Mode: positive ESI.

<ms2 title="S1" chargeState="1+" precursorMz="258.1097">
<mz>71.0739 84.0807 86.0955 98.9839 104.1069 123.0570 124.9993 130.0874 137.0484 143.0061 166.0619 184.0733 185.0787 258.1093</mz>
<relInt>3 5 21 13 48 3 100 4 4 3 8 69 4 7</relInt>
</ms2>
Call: C8H20NO6P, seen as [M+H]+. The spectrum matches Glycero-3-phosphocholine, C[N+](C)(C)CCOP(=O)([O-])OCC(O)CO (MSI level 2). Class: Glycerophospholipids. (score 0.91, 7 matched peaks). Observed at 17 s.

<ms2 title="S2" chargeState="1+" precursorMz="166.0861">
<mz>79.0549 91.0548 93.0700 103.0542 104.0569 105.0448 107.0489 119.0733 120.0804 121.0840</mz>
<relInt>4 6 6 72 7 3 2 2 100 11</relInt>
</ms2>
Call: Assigned ions: 103.0542 C8H7+, 93.0700 C7H9+, 91.0548 C7H7+. C9H11NO2, seen as [M+H]+. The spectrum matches Phenylalanine, C(=O)(O)C(N)Cc1ccccc1 (MSI level 2). Class: Carboxylic acids and derivatives. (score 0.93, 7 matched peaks). Observed at 29 s.

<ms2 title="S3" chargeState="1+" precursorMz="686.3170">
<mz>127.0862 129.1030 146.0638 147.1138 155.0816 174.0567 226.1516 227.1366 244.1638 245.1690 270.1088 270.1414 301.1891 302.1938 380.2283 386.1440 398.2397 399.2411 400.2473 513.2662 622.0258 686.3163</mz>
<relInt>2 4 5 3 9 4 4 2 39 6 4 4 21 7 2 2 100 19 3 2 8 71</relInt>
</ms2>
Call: Ion C29H48N7O10S+, likely [M+H]+ of C29H47N7O10S; structure open. Class: Polypeptides. Observed at 130 s.
Candidates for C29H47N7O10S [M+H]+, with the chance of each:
- CSCCC(NC(C)=O)C(=O)NC(CC(=O)O)C(=O)N1CCCC1C(=O)NCC(=O)N1CCCC1C(=O)NC(CCCCN)C(=O)O (in silico), p=21%
- something else, p=79%

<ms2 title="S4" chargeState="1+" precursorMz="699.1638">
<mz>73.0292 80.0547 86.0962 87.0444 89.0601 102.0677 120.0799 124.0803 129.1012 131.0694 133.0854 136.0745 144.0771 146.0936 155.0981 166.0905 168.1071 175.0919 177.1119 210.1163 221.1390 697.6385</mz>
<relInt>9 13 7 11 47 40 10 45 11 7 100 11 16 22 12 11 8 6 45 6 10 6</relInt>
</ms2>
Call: Formula only (level 4): C26H25F3N8O12, [M+H]+. Observed at 280 s.

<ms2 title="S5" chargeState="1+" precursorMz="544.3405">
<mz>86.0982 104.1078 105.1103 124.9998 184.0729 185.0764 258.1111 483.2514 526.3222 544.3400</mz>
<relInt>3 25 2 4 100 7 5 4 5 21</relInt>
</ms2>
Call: Lipid: LPC 20:4 (C28H50NO7P, [M+H]+). Observed at 364 s.

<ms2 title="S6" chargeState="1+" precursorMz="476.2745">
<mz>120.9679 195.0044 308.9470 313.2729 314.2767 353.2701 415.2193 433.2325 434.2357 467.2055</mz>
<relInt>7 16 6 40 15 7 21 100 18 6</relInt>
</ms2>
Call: Peaks explained: 433.2325 C19H39NaO7P+, 313.2729 C19H37O3+. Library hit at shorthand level: LPE 16:0 | C21H44NO7P | [M+Na]+. Class: lysophosphatidylethanolamine. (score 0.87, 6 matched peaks). Observed at 369 s.

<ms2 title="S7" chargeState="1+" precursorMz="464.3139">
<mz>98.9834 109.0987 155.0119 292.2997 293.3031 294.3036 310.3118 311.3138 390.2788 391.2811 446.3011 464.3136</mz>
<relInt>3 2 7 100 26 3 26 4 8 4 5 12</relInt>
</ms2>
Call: [M+H]+ of LPE O-18:2, C23H46NO6P; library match, given at the level the spectrum supports. Compound class: ether lysophosphatidylethanolamine. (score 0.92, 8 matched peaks). Observed at 387 s.

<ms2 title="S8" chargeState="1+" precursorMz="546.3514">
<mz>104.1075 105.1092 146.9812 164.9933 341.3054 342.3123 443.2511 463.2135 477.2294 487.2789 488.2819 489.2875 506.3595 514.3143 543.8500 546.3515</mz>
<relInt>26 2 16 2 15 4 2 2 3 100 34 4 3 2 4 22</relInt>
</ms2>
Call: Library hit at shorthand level: LPC 18:0 | C26H54NO7P | [M+Na]+. Branching and the place of the chain on the backbone are not determined. Belongs to lysophosphatidylcholine. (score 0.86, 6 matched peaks). Observed at 399 s.

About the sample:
Source: Homo sapiens
Instrument: impact
Study design: Metabolomics of intestinal biopsies from people with inflammatory bowel disease (IBD), sampled at several time points. Runs include blanks, solvent tests, standard mixes and a pooled QC alongside the biopsy samples.
Run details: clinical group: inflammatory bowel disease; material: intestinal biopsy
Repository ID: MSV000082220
